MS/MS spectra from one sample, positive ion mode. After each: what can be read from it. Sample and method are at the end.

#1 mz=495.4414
**High (>50%)** 495.4417 [C31H59O4+ (precursor)]
**Mid (15-50%)** 95.0856 [C7H11+]	109.1013 [C8H13+]
**Low (<15%)** 57.0702 [C4H9+]	71.0858 [C5H11+]	83.0856 [C6H11+]	85.1011 [C6H13+]	182.0107	183.1743 [C12H23O+]	431.1656
ID: Ion formula C31H59O4+; adduct and structure open. (p = 0.90).

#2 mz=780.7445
**High (>50%)** 507.4762 [C33H63O3+]	577.5237
**Mid (15-50%)** 57.0339 [C3H5O+]	57.0702 [C4H9+]	71.0856 [C5H11+]	81.9545	154.9754	481.4634 [C31H61O3+]	657.7573
**Low (<15%)** 66.9608
ID: Likely formula C49H94O5 ([M+NH4]+, ion C49H98NO5+). Likely class: Glycerolipids. (p = 0.93).

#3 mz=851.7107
**High (>50%)** 851.7117 [C53H96NaO6+ (precursor)]
**Low (<15%)** 127.8648	209.9295	547.4755	549.4929	569.4564	571.4743 [C37H63O4+]	575.5068 [C37H67O4+]	595.4746	597.4835 [C37H66NaO4+]
ID: Likely formula C53H96O6 ([M+Na]+, ion C53H96NaO6+). Likely class: Glycerolipids. (p = 0.95).

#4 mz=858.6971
**High (>50%)** 717.6754 [C47H89O4+]
**Low (<15%)** 149.8594	173.8594	208.9815	422.1134	441.9149	550.7631	603.6797 [C43H87+]	759.0843
ID: Fragments are those of a phosphatidylethanolamine. Mass fits PE 44:1, C49H96NO8P, as [M+H]+.

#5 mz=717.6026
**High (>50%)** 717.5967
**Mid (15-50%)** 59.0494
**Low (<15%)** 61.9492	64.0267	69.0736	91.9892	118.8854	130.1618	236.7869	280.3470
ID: No confident match or formula.

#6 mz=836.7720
**High (>50%)** 88.1122
**Low (<15%)** 65.8833	216.2421	411.2762 [C23H39O6+]	445.8869	595.2449	742.3878	802.7338
ID: Ion formula C52H102NO6+; adduct and structure open. (p = 0.91).

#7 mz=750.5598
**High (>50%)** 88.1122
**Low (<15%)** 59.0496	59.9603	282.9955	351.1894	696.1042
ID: Unknown.

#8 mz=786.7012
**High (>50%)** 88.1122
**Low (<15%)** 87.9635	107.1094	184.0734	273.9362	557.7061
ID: Unassigned.

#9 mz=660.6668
**High (>50%)** 292.3000 [C20H38N+]
**Low (<15%)** 264.2689 [C18H34N+]	280.3001 [C19H38N+]	310.3122 [C20H40NO+]	660.6616 [C44H86NO2+ (precursor)]
ID: Ion formula C44H86NO2+; adduct and structure open. (p = 1.00).

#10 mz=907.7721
**High (>50%)** 907.7731 [C57H104NaO6+ (precursor)]
**Low (<15%)** 74.0967	95.0854 [C7H11+]	575.5025	597.4862	599.5024	603.5363 [C39H71O4+]	625.5180	651.5333 [C41H72NaO4+]	792.5747
ID: Best ion formula, uncertain: C57H104NaO6+.

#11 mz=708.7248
**High (>50%)** 690.7139 [C46H92NO2+ (loss of H2O)]
**Low (<15%)** 137.0662	241.8925	327.6923	340.3580 [C22H46NO+]	412.3457
ID: Lipid Cer 46:0;O2 (C46H93NO3, [M+H]+); chains and positions are not fixed. (p = 0.94).

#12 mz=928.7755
**High (>50%)** 184.0735 [C5H15NO4P+]
**Low (<15%)** 95.0534	161.1470	239.8204	285.2524	356.1136	580.5906	640.7993	690.2648	895.7075
ID: [M+H]+ of PC 46:1, C54H106NO8P (rule-based lipid annotation).

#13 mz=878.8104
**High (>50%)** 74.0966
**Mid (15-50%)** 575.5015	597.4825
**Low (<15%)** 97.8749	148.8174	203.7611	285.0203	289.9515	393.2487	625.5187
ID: Not annotated.

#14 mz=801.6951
**High (>50%)** 801.6942 [C49H94NaO6+ (precursor)]
**Mid (15-50%)** 545.4521 [C33H62NaO4+]
**Low (<15%)** 198.2230	523.4741 [C33H63O4+]	551.5053 [C35H67O4+]	573.4849 [C35H66NaO4+]	749.8527
ID: Likely formula C49H94O6 ([M+Na]+, ion C49H94NaO6+). (p = 0.94).

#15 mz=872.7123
**High (>50%)** 184.0736 [C5H15NO4P+]
**Low (<15%)** 243.2906	400.7609	473.2724	612.1980	678.3263	682.9297	826.8585
ID: [M+H]+ of PC 42:1, C50H98NO8P (rule-based lipid annotation). Sum composition; the individual chains are not resolved.

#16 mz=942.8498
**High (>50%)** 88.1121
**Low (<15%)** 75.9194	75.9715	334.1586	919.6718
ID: Ion formula C60H112NO6+; adduct and structure open. Likely class: Glycerolipids. (p = 0.94).

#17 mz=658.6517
**High (>50%)** 264.2689 [C18H34N+]	292.3002 [C20H38N+]
**Low (<15%)** 252.2695 [C17H34N+]	280.3004 [C19H38N+]	282.2800 [C18H36NO+]	310.3105 [C20H40NO+]	497.0121	640.6382 [C44H82NO+ (loss of H2O)]	658.6486 [C44H84NO2+ (precursor)]
ID: Ion formula C44H84NO2+; adduct and structure open. (p = 1.00).

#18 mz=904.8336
**High (>50%)** 88.1122
**Mid (15-50%)** 102.1279
**Low (<15%)** 125.1645	138.0396	139.0055	317.0756	530.4796 [C31H64NO5+]	548.8536	736.4683
ID: Ion formula C57H110NO6+; adduct and structure open. (p = 0.92).

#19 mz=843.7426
**High (>50%)** 843.7429 [C52H100NaO6+ (precursor)]
**Mid (15-50%)** 587.5005 [C36H68NaO4+]
**Low (<15%)** 177.1489 [C9H21O3+]	227.8643	258.8920	340.7488	378.4178	416.9098	565.5161 [C34H70NaO4+]	711.9221
ID: Best ion formula, uncertain: C52H100NaO6+.

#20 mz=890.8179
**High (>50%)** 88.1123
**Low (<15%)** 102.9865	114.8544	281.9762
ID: Ion formula C56H108NO6+; adduct and structure open. (p = 0.94).

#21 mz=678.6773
**High (>50%)** 292.3000 [C20H38N+]
**Mid (15-50%)** 264.2684 [C18H34N+]
**Low (<15%)** 280.2999 [C19H38N+]	310.3117 [C20H40NO+]	630.6555	642.6532	660.6722
ID: Ion formula C44H88NO3+; adduct and structure open. (p = 1.00).

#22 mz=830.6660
**High (>50%)** 689.6462 [C45H85O4+]
**Low (<15%)** 115.0085	180.7846	184.0736 [C5H15NO4P+]	457.0256	798.0345
ID: Ion formula C47H93NO8P+; adduct and structure open. (p = 0.95).

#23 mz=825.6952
**High (>50%)** 825.6954 [C51H94NaO6+ (precursor)]
**Low (<15%)** 521.4600	543.4412	547.4722	549.4901 [C35H65O4+]	569.4582	569.7263	571.4716	575.5090	597.4910
ID: Best ion formula, uncertain: C51H94NaO6+.

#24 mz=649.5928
**High (>50%)** 367.3362 [C27H43+]
**Mid (15-50%)** 145.1011 [C11H13+]	161.1324 [C12H17+]	187.1487 [C14H19+]	201.1643 [C15H21+]	213.1641 [C16H21+]	255.2103 [C19H27+]	273.2575 [C20H33+]
**Low (<15%)** 199.1486 [C15H19+]	215.1786 [C16H23+]
ID: Best ion formula, uncertain: C45H77O2+. (p = 0.76).

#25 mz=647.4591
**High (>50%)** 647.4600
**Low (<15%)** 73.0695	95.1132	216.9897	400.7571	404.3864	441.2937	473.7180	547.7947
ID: Unknown.

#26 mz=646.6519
**High (>50%)** 264.2686 [C18H34N+]
**Mid (15-50%)** 278.2858 [C19H36N+]	292.3002 [C20H38N+]
**Low (<15%)** 219.8554	250.2536 [C17H32N+]	252.2678 [C17H34N+]	282.2794 [C18H36NO+]	330.1694	611.8147	646.6472 [C43H84NO2+ (precursor)]
ID: Ion formula C43H84NO2+; adduct and structure open. Likely class: Sphingolipids. (p = 1.00).

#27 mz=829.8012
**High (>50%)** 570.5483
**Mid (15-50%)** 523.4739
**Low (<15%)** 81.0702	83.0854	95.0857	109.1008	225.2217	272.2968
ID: Unknown.

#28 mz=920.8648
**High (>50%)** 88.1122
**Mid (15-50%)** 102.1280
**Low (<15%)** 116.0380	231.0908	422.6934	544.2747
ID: Ion formula C58H114NO6+; adduct and structure open. Likely class: Glycerolipids. (p = 0.90).

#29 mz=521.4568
**High (>50%)** 521.4583 [C33H61O4+ (precursor)]
**Mid (15-50%)** 81.0700 [C6H9+]	95.0855 [C7H11+]
**Low (<15%)** 57.0702 [C4H9+]	69.0701 [C5H9+]	71.0856 [C5H11+]	87.9664	184.0151
ID: Level 4: C33H61O4+.

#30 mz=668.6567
**High (>50%)** 650.6450 [C42H84NO3+ (loss of H2O)]
**Mid (15-50%)** 60.0447 [C2H6NO+]	282.2792 [C18H36NO+]	300.2900 [C18H38NO2+]
**Low (<15%)** 135.1660	193.8467	216.8286	333.3586	334.2060	668.6544 [C42H86NO4+ (precursor)]
ID: Best ion formula, uncertain: C42H86NO4+. Another ion of the same compound would help confirm this. (p = 0.80).

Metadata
Species: Homo sapiens
MS platform: Thermo Q Exactive Orbitrap
Material: prostate cancer cells
Extract: butanol-methanol 1:1
Strain: 22Rv1
Genotype: wild type control
Sample: condition: 22rv1_CTL; chromatography: Reversed phase; Acquity CSH C18 (100 x 2.1mm, 1.7um)
Project: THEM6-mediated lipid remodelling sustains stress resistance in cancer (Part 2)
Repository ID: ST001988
